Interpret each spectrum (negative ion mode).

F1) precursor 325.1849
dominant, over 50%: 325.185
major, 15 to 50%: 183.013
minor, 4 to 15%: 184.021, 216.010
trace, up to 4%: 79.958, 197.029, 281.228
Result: Ion C18H29O3S-, likely [M-H]- of C18H30O3S; structure open. tR 864 s. Energy setting: 40.
Annotated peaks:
m/z 183.013 C8H7O3S-
m/z 184.021 C8H8O3S-•
m/z 325.185 precursor
Ranked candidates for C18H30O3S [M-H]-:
4-dodecan-2-ylbenzenesulfonic acid, CCCCCCCCCCC(C)c1ccc(S(=O)(=O)O)cc1 (24%)
4-dodecan-3-ylbenzenesulfonic acid, CCCCCCCCCC(CC)c1ccc(S(=O)(=O)O)cc1 (23%)
Dodecylbenzenesulfonic acid, CCCCCCCCCCCCc1ccc(S(=O)(=O)O)cc1 (5%)
none of these (48%)

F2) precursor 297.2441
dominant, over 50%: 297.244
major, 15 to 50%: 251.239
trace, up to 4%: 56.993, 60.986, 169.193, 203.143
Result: The ion is C18H33O3-. tR 885 s. Energy setting: 40.
Annotated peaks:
m/z 251.239 C17H31O- (loss of CH2O2)
m/z 297.244 precursor

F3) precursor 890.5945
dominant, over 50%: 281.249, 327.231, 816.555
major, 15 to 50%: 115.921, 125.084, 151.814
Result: Ion C50H85NO10P-, likely [M+CH3COO]- of C48H82NO8P; structure open. tR 849 s. Energy setting: 40.
Annotated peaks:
m/z 281.249 C18H33O2-
m/z 327.231 C15H36O5P-
m/z 816.555 C47H79NO8P- (loss of C3H6O2)

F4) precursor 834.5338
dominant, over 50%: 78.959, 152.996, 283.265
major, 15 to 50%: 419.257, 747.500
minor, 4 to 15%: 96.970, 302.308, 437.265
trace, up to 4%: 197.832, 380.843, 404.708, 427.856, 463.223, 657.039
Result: Ion C46H77NO10P-, likely [M-H]- of C46H78NO10P; structure open. Class: Glycerophospholipids. tR 882 s. Energy setting: 40.
Annotated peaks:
m/z 78.959 O3P-
m/z 96.970 H2O4P-
m/z 152.996 C3H6O5P-
m/z 283.265 C18H35O2-
m/z 302.308 C18H40NO2-
m/z 419.257 C21H40O6P-
m/z 747.500 C43H72O8P- (loss of C3H5NO2)

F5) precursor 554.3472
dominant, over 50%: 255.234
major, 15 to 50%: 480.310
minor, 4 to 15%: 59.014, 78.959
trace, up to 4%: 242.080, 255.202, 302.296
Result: The ion is C26H53NO9P-. tR 879 s. Energy setting: 40.
Annotated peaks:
m/z 59.014 C2H3O2-
m/z 78.959 O3P-
m/z 255.234 C16H31O2-
m/z 480.310 C23H47NO7P- (loss of C3H6O2)

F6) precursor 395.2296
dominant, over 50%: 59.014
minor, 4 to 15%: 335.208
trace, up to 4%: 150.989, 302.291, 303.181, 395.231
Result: The ion is best explained as C18H35O9-. tR 886 s. Energy setting: 40.
Annotated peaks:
m/z 59.014 C2H3O2-
m/z 335.208 C16H31O7- (loss of C2H4O2)
m/z 395.231 precursor

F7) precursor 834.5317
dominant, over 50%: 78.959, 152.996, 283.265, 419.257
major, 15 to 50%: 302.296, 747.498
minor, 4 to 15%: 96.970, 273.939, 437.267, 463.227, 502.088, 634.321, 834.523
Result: Ion C46H77NO10P-, likely [M-H]- of C46H78NO10P; structure open. tR 869 s. Energy setting: 40.
Annotated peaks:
m/z 78.959 O3P-
m/z 96.970 H2O4P-
m/z 152.996 C3H6O5P-
m/z 283.265 C18H35O2-
m/z 419.257 C21H40O6P-
m/z 437.267 C21H42O7P-
m/z 463.227 C25H36O6P-
m/z 747.498 C43H72O8P- (loss of C3H5NO2)
m/z 834.523 precursor

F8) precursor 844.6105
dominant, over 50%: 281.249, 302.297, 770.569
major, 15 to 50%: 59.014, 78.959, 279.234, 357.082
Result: [M+CH3COO]- of PC 18:1_18:1, C44H84NO8P (rule-based lipid annotation). Double-bond positions are not determined. tR 869 s. Energy setting: 40.
Annotated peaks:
m/z 59.014 C2H3O2-
m/z 78.959 O3P-
m/z 279.234 C18H31O2-
m/z 281.249 C18H33O2-

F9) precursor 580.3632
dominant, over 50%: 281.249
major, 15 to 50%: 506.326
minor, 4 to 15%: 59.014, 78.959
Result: The ion is C28H55NO9P-. tR 887 s. Energy setting: 40.
Annotated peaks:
m/z 59.014 C2H3O2-
m/z 78.959 O3P-
m/z 281.249 C18H33O2-
m/z 506.326 C25H49NO7P- (loss of C3H6O2)

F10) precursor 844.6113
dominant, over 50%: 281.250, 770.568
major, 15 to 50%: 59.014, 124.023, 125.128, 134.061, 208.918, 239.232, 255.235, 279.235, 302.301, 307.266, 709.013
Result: Lipid: PC 18:1_18:1 (C44H84NO8P, [M+CH3COO]-). tR 850 s. Energy setting: 40.
Annotated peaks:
m/z 59.014 C2H3O2-
m/z 134.061 C8H8NO-
m/z 281.250 C18H33O2-
m/z 307.266 C20H35O2-

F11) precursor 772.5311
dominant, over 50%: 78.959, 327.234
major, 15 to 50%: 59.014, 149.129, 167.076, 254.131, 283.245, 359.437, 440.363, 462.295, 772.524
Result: Ion C45H75NO7P-, likely [M-H]- of C45H76NO7P; structure open. tR 865 s. Energy setting: 40.
Annotated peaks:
m/z 59.014 C2H3O2-
m/z 78.959 O3P-
m/z 283.245 C21H31-
m/z 327.234 C22H31O2-
m/z 772.524 precursor

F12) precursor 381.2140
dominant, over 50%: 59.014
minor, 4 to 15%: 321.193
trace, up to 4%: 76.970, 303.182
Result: Level 4: C17H33O9-. tR 845 s. Energy setting: 40.
Annotated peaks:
m/z 59.014 C2H3O2-
m/z 321.193 C15H29O7- (loss of C2H4O2)

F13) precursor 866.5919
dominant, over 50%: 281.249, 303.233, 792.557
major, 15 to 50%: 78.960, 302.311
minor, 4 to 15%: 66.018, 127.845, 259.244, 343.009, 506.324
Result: Head-group and chain ions give phosphatidylcholine: PC 18:1_20:4, C46H82NO8P, [M+CH3COO]-. Double-bond positions are not determined. tR 894 s. Energy setting: 40.
Annotated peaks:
m/z 78.960 O3P-
m/z 259.244 C19H31-
m/z 281.249 C18H33O2-
m/z 303.233 C20H31O2-
m/z 792.557 C45H79NO8P- (loss of C3H6O2)

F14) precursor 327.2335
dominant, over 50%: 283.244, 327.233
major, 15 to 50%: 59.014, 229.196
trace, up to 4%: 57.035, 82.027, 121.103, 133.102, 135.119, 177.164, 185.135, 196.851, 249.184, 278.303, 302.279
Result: [M-H]- of FA 22:6, C22H32O2. tR 884 s. Energy setting: 40.
Annotated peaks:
m/z 59.014 C2H3O2-
m/z 121.103 C9H13-
m/z 135.119 C10H15-
m/z 229.196 C17H25- (loss of C5H6O2)
m/z 283.244 C21H31- (loss of CO2)
m/z 327.233 precursor

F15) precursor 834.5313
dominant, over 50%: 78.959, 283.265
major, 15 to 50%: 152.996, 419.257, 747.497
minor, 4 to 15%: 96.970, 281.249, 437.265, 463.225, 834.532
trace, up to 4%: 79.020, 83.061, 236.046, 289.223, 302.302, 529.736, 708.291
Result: Ion C46H77NO10P-, likely [M-H]- of C46H78NO10P; structure open. tR 884 s. Energy setting: 40.
Annotated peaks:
m/z 78.959 O3P-
m/z 96.970 H2O4P-
m/z 152.996 C3H6O5P-
m/z 281.249 C18H33O2-
m/z 283.265 C18H35O2-
m/z 419.257 C21H40O6P-
m/z 463.225 C25H36O6P-
m/z 747.497 C43H72O8P- (loss of C3H5NO2)
m/z 834.532 precursor

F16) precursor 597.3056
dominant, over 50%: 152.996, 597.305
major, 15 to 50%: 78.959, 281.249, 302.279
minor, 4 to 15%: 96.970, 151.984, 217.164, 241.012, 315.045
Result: Fragments are those of a lysophosphatidylinositol. Mass fits LPI 18:1, C27H51O12P, as [M-H]-. The chain is known only by its carbons and double bonds. tR 875 s. Energy setting: 40.
Annotated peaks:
m/z 78.959 O3P-
m/z 96.970 H2O4P-
m/z 152.996 C3H6O5P-
m/z 241.012 C6H10O8P-
m/z 281.249 C18H33O2-
m/z 597.305 precursor

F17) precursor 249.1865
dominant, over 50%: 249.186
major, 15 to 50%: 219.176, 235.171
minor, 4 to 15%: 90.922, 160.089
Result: Ion C16H25O2-, likely [M-H]- of C16H26O2; structure open. Class: Benzene and substituted derivatives. tR 840 s. Energy setting: 40.
Annotated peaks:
m/z 160.089 C11H12O-•
m/z 219.176 C15H23O- (loss of CH2O)
m/z 235.171 C15H23O2- (loss of CH2)
m/z 249.186 precursor
Ranked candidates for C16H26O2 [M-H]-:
2,6-ditert-butyl-4-(methoxymethyl)phenol, COCc1cc(C(C)(C)C)c(O)c(C(C)(C)C)c1 (24%)
4-(methoxymethyl)-2,6-bis(2-methylpropyl)phenol, COCc1cc(CC(C)C)c(O)c(CC(C)C)c1 (6%)
Cc1cc(C(C)(C)CC(C)(C)C)cc(CO)c1O (6%)
2,6-di(butan-2-yl)-4-(methoxymethyl)phenol, CCC(C)c1cc(COC)cc(C(C)CC)c1O (4%)
none of these (60%)

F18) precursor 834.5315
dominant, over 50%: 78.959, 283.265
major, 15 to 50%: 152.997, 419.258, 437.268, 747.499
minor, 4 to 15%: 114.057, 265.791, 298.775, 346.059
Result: Ion C46H77NO10P-, likely [M-H]- of C46H78NO10P; structure open. Class: Glycerophospholipids. tR 858 s. Energy setting: 40.
Annotated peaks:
m/z 78.959 O3P-
m/z 114.057 C5H8NO2-
m/z 152.997 C3H6O5P-
m/z 283.265 C18H35O2-
m/z 419.258 C21H40O6P-
m/z 437.268 C21H42O7P-
m/z 747.499 C43H72O8P- (loss of C3H5NO2)

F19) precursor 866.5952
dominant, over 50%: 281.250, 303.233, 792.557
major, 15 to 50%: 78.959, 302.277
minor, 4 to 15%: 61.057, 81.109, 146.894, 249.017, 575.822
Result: Head-group and chain ions give phosphatidylcholine: PC 18:1_20:4, C46H82NO8P, [M+CH3COO]-. Chain lengths come from the fragments; sn-positions and double-bond positions are open. tR 874 s. Energy setting: 40.
Annotated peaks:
m/z 78.959 O3P-
m/z 249.017 C8H10O7P-
m/z 281.250 C18H33O2-
m/z 303.233 C20H31O2-
m/z 792.557 C45H79NO8P- (loss of C3H6O2)

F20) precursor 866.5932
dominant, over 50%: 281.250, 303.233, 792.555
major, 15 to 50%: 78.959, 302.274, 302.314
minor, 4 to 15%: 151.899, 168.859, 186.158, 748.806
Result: phosphatidylcholine; PC 18:1_20:4; C46H82NO8P; [M+CH3COO]-. Double-bond positions are not determined. tR 875 s. Energy setting: 40.
Annotated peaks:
m/z 78.959 O3P-
m/z 281.250 C18H33O2-
m/z 303.233 C20H31O2-
m/z 792.555 C45H79NO8P- (loss of C3H6O2)

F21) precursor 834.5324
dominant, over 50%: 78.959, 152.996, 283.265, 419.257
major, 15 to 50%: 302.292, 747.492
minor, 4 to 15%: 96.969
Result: Ion C46H77NO10P-, likely [M-H]- of C46H78NO10P; structure open. tR 847 s. Energy setting: 40.
Annotated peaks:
m/z 78.959 O3P-
m/z 96.969 H2O4P-
m/z 152.996 C3H6O5P-
m/z 283.265 C18H35O2-
m/z 419.257 C21H40O6P-

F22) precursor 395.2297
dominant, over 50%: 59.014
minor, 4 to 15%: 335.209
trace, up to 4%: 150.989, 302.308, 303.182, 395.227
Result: The ion is best explained as C18H35O9-. tR 875 s. Energy setting: 40.
Annotated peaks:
m/z 59.014 C2H3O2-
m/z 335.209 C16H31O7- (loss of C2H4O2)
m/z 395.227 precursor

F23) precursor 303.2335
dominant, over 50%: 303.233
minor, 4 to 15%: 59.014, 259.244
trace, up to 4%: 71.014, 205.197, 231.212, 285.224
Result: Lipid FA 20:4 (C20H32O2, [M-H]-), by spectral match. The chain is known only by its carbons and double bonds. tR 889 s. Energy setting: 40.
Annotated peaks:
m/z 59.014 C2H3O2-
m/z 71.014 C3H3O2-
m/z 205.197 C15H25- (loss of C5H6O2)
m/z 231.212 C17H27- (loss of C3H4O2)
m/z 259.244 C19H31- (loss of CO2)
m/z 285.224 C20H29O- (loss of H2O)
m/z 303.233 precursor

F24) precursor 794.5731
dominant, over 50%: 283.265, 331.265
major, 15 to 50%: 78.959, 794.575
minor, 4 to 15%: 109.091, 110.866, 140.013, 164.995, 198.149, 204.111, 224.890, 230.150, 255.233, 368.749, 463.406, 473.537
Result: [M-H]- of PE 18:0_22:4, C45H82NO8P (rule-based lipid annotation). tR 888 s. Energy setting: 40.
Annotated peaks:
m/z 78.959 O3P-
m/z 140.013 C2H7NO4P-
m/z 164.995 C4H6O5P-
m/z 255.233 C16H31O2-
m/z 283.265 C18H35O2-
m/z 331.265 C22H35O2-
m/z 794.575 precursor

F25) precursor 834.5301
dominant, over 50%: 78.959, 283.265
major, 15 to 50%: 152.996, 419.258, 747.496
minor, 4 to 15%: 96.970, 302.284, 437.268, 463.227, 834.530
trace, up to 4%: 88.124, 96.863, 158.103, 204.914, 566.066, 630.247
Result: Ion C46H77NO10P-, likely [M-H]- of C46H78NO10P; structure open. tR 880 s. Energy setting: 40.
Annotated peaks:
m/z 78.959 O3P-
m/z 96.970 H2O4P-
m/z 152.996 C3H6O5P-
m/z 283.265 C18H35O2-
m/z 419.258 C21H40O6P-
m/z 437.268 C21H42O7P-
m/z 463.227 C25H36O6P-
m/z 834.530 precursor

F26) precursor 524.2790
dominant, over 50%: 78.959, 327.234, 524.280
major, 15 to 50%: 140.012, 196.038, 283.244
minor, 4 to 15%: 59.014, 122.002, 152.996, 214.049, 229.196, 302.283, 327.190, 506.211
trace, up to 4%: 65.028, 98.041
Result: LPE 22:6, C27H44NO7P, [M-H]-; lysophosphatidylethanolamine by its class-specific fragments. Double-bond position and branching are not determined. tR 872 s. Energy setting: 40.
Annotated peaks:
m/z 59.014 C2H3O2-
m/z 78.959 O3P-
m/z 122.002 C2H5NO3P-
m/z 140.012 C2H7NO4P-
m/z 152.996 C3H6O5P-
m/z 196.038 C5H11NO5P-
m/z 214.049 C5H13NO6P-
m/z 283.244 C21H31-
m/z 327.234 C22H31O2-
m/z 524.280 precursor

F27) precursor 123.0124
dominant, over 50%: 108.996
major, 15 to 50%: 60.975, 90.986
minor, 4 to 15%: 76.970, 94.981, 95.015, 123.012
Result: Best ion formula, uncertain: C3H7O3S-. tR 842 s. Energy setting: 40.
Annotated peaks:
m/z 60.975 CHOS- (loss of C2H6O2)
m/z 76.970 CHO2S- (loss of C2H6O)
m/z 90.986 C2H3O2S- (loss of CH4O)
m/z 94.981 CH3O3S- (loss of C2H4)
m/z 108.996 C2H5O3S- (loss of CH2)
m/z 123.012 precursor

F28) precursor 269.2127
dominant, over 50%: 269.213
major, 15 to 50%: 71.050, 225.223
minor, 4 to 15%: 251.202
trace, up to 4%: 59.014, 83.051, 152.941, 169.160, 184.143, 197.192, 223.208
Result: The ion is C16H29O3-. tR 842 s. Energy setting: 40.
Annotated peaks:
m/z 59.014 C2H3O2-
m/z 71.050 C4H7O-
m/z 83.051 C5H7O-
m/z 169.160 C11H21O-
m/z 197.192 C13H25O- (loss of C3H4O2)
m/z 223.208 C15H27O- (loss of CH2O2)
m/z 225.223 C15H29O- (loss of CO2)
m/z 251.202 C16H27O2- (loss of H2O)
m/z 269.213 precursor

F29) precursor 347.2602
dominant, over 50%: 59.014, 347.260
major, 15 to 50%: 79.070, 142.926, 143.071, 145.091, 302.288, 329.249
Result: The ion is C22H35O3-. tR 848 s. Energy setting: 40.
Annotated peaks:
m/z 59.014 C2H3O2-
m/z 143.071 C7H11O3-
m/z 329.249 C22H33O2- (loss of H2O)
m/z 347.260 precursor
Ranked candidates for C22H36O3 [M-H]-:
CCCCCC(O)C=CC1CC2CC(C2)C1CC=CCCCC(=O)O (22%)
none of these (78%)

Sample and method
Organism: Mus musculus
Mass spectrometer: Thermo Q Exactive HF hybrid Orbitrap
Preparation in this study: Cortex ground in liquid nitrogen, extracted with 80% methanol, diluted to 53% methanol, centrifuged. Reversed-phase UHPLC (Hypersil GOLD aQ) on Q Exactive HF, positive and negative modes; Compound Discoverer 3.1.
This injection: material: anterior cingulate cortex; genotype: FMR1 knockout; chromatography: Reversed phase; Thermo Hypersil GOLD aQ (100 x 2.1mm,1.9um); treatment: KO; sample source: Anterior Cingulate Cortex
Title: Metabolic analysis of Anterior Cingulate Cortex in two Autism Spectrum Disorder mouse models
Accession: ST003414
